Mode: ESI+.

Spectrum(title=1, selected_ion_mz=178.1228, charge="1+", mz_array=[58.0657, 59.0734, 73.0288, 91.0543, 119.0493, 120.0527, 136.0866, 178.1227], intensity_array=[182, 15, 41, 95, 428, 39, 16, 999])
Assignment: Ion formula C11H16NO+; adduct and structure open. It comes off at 5.1 min.
Chance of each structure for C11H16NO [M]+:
- 34% (3-formylphenyl)methyl-trimethylazanium, C[N+](C)(C)Cc1cccc(C=O)c1
- 27% (2-formylphenyl)methyl-trimethylazanium, C[N+](C)(C)Cc1ccccc1C=O
- 16% trimethyl(phenacyl)azanium, C[N+](C)(C)CC(=O)c1ccccc1
- 4% (4-formylphenyl)methyl-trimethylazanium, C[N+](C)(C)Cc1ccc(C=O)cc1
- 19% other

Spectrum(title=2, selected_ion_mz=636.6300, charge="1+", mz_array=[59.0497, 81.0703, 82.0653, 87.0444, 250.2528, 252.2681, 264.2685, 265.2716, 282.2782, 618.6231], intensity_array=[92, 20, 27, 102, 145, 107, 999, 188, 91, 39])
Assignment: Peaks explained: 264.2685 C18H34N+, 252.2681 C17H34N+, 250.2528 C17H32N+, 87.0444 C4H7O2+. Fragments are those of a ceramide. Mass fits Cer 18:1;O2/23:0, C41H81NO3, as [M+H]+. It comes off at 5.9 min.

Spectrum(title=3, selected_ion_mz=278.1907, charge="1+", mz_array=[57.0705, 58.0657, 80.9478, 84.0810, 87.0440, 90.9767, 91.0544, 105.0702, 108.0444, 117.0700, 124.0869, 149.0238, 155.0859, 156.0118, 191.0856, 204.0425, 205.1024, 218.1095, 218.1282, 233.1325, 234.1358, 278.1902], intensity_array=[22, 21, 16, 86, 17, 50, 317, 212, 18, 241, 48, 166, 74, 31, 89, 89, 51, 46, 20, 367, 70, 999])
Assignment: Ion formula C20H24N+; adduct and structure open. Class: Dibenzocycloheptenes. It comes off at 5.5 min.

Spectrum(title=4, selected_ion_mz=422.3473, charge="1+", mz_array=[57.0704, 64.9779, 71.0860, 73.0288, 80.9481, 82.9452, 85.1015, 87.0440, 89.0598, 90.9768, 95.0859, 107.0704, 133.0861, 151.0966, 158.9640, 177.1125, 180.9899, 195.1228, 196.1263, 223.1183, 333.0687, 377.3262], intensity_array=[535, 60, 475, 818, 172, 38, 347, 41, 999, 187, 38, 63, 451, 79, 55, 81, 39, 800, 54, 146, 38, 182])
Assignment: Fragments: 377.3262 C21H45O5+, 195.1228 C8H19O5+, 85.1015 C6H13+, 73.0288 C3H5O2+, 71.0860 C5H11+, 57.0704 C4H9+. Ion C22H48NO6+, likely [M+NH4]+ of C22H44O6; structure open. Class: Carboxylic acids and derivatives. It comes off at 5.3 min.
Chance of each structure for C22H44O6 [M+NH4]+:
- 20% CCCCCCCCCCCCCOCCOCCOCCOCCOC=O (in silico)
- 80% other

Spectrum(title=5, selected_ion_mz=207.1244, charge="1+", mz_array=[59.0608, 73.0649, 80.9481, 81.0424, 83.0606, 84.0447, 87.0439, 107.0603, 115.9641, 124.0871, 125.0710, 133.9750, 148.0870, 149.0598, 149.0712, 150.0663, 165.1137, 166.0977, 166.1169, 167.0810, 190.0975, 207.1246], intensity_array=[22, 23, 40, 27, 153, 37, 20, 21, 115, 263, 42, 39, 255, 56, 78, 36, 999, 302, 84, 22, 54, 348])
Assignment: Ion formula C10H15N4O+; adduct and structure open. It comes off at 5.2 min.

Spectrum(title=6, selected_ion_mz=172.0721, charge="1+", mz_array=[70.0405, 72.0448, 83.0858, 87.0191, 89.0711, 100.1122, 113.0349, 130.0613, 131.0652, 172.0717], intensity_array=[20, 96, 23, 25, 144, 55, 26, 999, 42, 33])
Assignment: Ion C6H10N3O3+, likely [M+H]+ of C6H9N3O3; structure open. It comes off at 4.9 min.
Chance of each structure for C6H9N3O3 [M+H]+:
- 11% 1-[2-(nitromethylidene)imidazolidin-1-yl]ethanone, CC(=O)N1CCNC1=C[N+](=O)[O-]
- 89% other

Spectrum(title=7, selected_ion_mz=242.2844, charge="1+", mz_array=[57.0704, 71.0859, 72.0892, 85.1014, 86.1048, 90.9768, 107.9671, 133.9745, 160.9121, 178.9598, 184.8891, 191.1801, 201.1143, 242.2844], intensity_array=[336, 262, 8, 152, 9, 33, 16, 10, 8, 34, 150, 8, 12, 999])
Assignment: Assigned ions: 85.1014 C6H13+, 71.0859 C5H11+, 57.0704 C4H9+. Ion formula C16H36N+; adduct and structure open. Class: Organonitrogen compounds. It comes off at 5.2 min.

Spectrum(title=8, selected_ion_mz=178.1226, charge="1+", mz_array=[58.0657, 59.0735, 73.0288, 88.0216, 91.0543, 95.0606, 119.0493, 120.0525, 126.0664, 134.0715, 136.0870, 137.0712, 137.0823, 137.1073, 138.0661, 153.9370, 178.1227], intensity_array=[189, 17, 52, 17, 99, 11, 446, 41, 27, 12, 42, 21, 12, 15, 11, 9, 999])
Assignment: Fragment formulas: 119.0493 C8H7O+, 91.0543 C7H7+, 58.0657 C3H8N+. Ion formula C11H16NO+; adduct and structure open. It comes off at 5.5 min.
Chance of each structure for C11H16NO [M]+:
- 40% trimethyl(phenacyl)azanium, C[N+](C)(C)CC(=O)c1ccccc1
- 14% (2-formylphenyl)methyl-trimethylazanium, C[N+](C)(C)Cc1ccccc1C=O
- 10% (3-formylphenyl)methyl-trimethylazanium, C[N+](C)(C)Cc1cccc(C=O)c1
- 3% (4-formylphenyl)methyl-trimethylazanium, C[N+](C)(C)Cc1ccc(C=O)cc1
- 33% other

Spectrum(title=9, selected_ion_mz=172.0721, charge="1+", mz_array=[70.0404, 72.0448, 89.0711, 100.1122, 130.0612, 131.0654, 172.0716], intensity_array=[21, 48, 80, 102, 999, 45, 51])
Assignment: Fragment formulas: 130.0612 C4H8N3O2+, 89.0711 C3H9N2O+, 72.0448 C3H6NO+. Ion C6H10N3O3+, likely [M+H]+ of C6H9N3O3; structure open. It comes off at 5.3 min.
Chance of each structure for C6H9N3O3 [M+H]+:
- 11% 1-[2-(nitromethylidene)imidazolidin-1-yl]ethanone, CC(=O)N1CCNC1=C[N+](=O)[O-]
- 89% other

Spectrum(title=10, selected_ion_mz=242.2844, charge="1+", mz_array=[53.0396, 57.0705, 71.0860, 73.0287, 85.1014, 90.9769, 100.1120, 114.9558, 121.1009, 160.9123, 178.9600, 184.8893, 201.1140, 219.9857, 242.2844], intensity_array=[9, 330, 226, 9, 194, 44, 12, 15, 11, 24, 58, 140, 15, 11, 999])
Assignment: Fragments: 71.0860 C5H11+, 57.0705 C4H9+. Ion formula C16H36N+; adduct and structure open. Class: Organonitrogen compounds. It comes off at 5.4 min.

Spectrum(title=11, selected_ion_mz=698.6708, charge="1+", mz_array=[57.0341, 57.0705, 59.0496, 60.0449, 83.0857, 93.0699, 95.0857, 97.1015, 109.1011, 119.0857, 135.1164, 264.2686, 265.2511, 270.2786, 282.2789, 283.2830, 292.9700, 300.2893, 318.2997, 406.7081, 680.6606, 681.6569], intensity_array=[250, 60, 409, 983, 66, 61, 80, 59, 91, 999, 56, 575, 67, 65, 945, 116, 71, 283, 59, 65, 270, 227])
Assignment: Fragments: 282.2789 C18H36NO+, 119.0857 C9H11+, 60.0449 C2H6NO+. Ion C43H88NO5+, likely [M+H]+ of C43H87NO5; structure open. Class: Sphingolipids. It comes off at 5.9 min.

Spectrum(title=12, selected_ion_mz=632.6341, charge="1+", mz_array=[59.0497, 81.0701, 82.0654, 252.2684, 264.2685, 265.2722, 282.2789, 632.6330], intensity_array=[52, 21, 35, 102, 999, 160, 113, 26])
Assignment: Fragments are those of a ceramide. Mass fits Cer 18:1;O2/24:0, C42H83NO3, as [M+H-H2O]+. It comes off at 5.8 min.

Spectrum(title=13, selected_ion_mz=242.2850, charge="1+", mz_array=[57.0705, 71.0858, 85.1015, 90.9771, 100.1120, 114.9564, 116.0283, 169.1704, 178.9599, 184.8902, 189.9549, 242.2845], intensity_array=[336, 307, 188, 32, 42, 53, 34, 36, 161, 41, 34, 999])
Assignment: Ion formula C16H36N+; adduct and structure open. Class: Organonitrogen compounds. It comes off at 5.6 min.

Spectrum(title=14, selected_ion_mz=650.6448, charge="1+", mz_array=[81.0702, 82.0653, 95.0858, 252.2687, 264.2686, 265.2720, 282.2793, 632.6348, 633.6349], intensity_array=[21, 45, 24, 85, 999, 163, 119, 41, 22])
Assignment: Peaks explained: 282.2793 C18H36NO+, 264.2686 C18H34N+, 252.2687 C17H34N+. Level 3: Cer 18:1;O2/24:0 | C42H83NO3 | [M+H]+. Double-bond positions are not determined. It comes off at 5.6 min.

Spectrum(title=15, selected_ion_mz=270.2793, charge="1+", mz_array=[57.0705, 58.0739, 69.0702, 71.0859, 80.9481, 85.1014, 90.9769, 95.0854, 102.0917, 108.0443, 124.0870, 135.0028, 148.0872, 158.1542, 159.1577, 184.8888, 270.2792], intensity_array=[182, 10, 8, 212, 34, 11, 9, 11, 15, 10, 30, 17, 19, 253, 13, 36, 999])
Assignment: Ion C17H36NO+, likely [M+H]+ of C17H35NO; structure open. It comes off at 5.1 min.
Chance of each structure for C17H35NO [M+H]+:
- 24% N,N-bis(2-ethylhexyl)formamide, CCCCC(CC)CN(C=O)CC(CC)CCCC
- 6% N-octylnonanamide, CCCCCCCCNC(=O)CCCCCCCC
- 4% N,N-dioctylformamide, CCCCCCCCN(C=O)CCCCCCCC
- 66% other

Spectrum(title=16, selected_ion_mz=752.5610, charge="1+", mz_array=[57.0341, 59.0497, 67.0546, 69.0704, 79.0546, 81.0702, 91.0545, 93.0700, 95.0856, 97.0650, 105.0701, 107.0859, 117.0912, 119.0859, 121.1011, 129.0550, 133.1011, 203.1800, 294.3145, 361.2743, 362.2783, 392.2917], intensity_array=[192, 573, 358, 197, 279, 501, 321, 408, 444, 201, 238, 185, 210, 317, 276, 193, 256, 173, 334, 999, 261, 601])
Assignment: C43H78NO7P, [M+H]+: PE O-38:5 or an isomer (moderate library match). It comes off at 5.1 min.

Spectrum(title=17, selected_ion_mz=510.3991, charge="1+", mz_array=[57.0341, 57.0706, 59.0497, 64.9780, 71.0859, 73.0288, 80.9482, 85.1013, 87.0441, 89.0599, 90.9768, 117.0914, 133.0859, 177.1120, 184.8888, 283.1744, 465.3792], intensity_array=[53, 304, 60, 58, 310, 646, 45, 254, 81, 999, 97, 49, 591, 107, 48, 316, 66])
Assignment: Ion C26H56NO8+, likely [M+NH4]+ of C26H52O8; structure open. Class: Carboxylic acids and derivatives. It comes off at 5.2 min.
Chance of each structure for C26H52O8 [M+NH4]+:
- 5% CCCCCCCCCCCCCOCCOCCOCCOCCOCCOCCOC=O (in silico)
- 5% CCCCCCCCCCCCCC(=O)OCCOCCOCCOCCOCCOCCO
- 90% other

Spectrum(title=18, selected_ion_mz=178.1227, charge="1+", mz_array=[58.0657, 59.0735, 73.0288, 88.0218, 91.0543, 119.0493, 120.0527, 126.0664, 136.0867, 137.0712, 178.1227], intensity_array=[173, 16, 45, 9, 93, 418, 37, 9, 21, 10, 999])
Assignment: Ion formula C11H16NO+; adduct and structure open. It comes off at 5.3 min.
Chance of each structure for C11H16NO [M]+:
- 34% (3-formylphenyl)methyl-trimethylazanium, C[N+](C)(C)Cc1cccc(C=O)c1
- 27% (2-formylphenyl)methyl-trimethylazanium, C[N+](C)(C)Cc1ccccc1C=O
- 16% trimethyl(phenacyl)azanium, C[N+](C)(C)CC(=O)c1ccccc1
- 4% (4-formylphenyl)methyl-trimethylazanium, C[N+](C)(C)Cc1ccc(C=O)cc1
- 19% other

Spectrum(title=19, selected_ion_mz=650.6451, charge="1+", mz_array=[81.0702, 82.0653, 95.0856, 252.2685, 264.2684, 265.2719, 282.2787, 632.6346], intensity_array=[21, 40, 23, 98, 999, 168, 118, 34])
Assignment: ceramide; Cer 18:1;O2/24:0; C42H83NO3; [M+H]+. It comes off at 5.9 min.

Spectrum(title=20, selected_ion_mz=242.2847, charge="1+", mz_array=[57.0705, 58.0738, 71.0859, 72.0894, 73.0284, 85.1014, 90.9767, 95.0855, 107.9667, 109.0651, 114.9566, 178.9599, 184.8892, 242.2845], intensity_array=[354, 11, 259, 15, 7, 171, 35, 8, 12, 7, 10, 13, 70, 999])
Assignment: Fragments: 85.1014 C6H13+, 71.0859 C5H11+, 57.0705 C4H9+. Ion formula C16H36N+; adduct and structure open. Class: Organonitrogen compounds. It comes off at 5.0 min.

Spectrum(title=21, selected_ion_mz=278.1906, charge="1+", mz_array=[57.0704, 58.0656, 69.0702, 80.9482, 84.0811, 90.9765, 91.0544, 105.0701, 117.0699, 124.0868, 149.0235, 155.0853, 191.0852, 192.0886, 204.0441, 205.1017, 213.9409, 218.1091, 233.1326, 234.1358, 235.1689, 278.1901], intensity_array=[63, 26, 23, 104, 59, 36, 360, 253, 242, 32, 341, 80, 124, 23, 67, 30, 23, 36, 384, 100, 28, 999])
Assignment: Fragments: 233.1326 C18H17+, 191.0852 C15H11+, 155.0853 C12H11+, 117.0699 C9H9+, 105.0701 C8H9+, 91.0544 C7H7+. Ion formula C20H24N+; adduct and structure open. It comes off at 5.1 min.

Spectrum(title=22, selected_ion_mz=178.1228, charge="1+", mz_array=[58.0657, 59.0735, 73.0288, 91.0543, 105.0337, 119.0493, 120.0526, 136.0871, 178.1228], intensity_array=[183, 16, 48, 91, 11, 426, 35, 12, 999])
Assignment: Ion formula C11H16NO+; adduct and structure open. Class: Benzene and substituted derivatives. It comes off at 5.0 min.
Chance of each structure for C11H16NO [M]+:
- 34% (3-formylphenyl)methyl-trimethylazanium, C[N+](C)(C)Cc1cccc(C=O)c1
- 27% (2-formylphenyl)methyl-trimethylazanium, C[N+](C)(C)Cc1ccccc1C=O
- 16% trimethyl(phenacyl)azanium, C[N+](C)(C)CC(=O)c1ccccc1
- 4% (4-formylphenyl)methyl-trimethylazanium, C[N+](C)(C)Cc1ccc(C=O)cc1
- 19% other

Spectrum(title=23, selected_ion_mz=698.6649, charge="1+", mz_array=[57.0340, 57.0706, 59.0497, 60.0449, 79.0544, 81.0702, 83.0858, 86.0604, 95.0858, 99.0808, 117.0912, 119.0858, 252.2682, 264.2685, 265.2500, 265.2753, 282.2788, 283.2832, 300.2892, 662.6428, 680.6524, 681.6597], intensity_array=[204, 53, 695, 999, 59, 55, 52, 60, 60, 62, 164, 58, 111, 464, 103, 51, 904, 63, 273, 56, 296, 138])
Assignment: Ion formula C43H88NO5+; adduct and structure open. Class: Sphingolipids. It comes off at 5.5 min.

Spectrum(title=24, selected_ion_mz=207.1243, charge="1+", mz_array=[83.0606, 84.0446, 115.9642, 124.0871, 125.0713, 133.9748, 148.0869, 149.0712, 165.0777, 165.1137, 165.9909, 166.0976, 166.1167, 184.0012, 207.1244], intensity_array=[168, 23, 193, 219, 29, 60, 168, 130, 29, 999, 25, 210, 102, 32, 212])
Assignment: Ion formula C10H15N4O+; adduct and structure open. It comes off at 6.0 min.

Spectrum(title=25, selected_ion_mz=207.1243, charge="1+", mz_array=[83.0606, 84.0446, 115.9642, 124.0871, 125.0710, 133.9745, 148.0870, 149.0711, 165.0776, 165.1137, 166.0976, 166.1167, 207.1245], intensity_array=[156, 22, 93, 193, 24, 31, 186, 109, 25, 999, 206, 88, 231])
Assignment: Fragment formulas: 166.0976 C8H12N3O+, 165.1137 C8H13N4+, 124.0871 C6H10N3+. Ion C10H15N4O+, likely [M+H]+ of C10H14N4O; structure open. It comes off at 5.8 min.

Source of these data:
Sample origin: Homo sapiens
Instrument: Q Exactive
Run details: method: C18 reverse phase, positive ESI, Q Exactive; run type: standard; extract: ethanol-water (9:1)
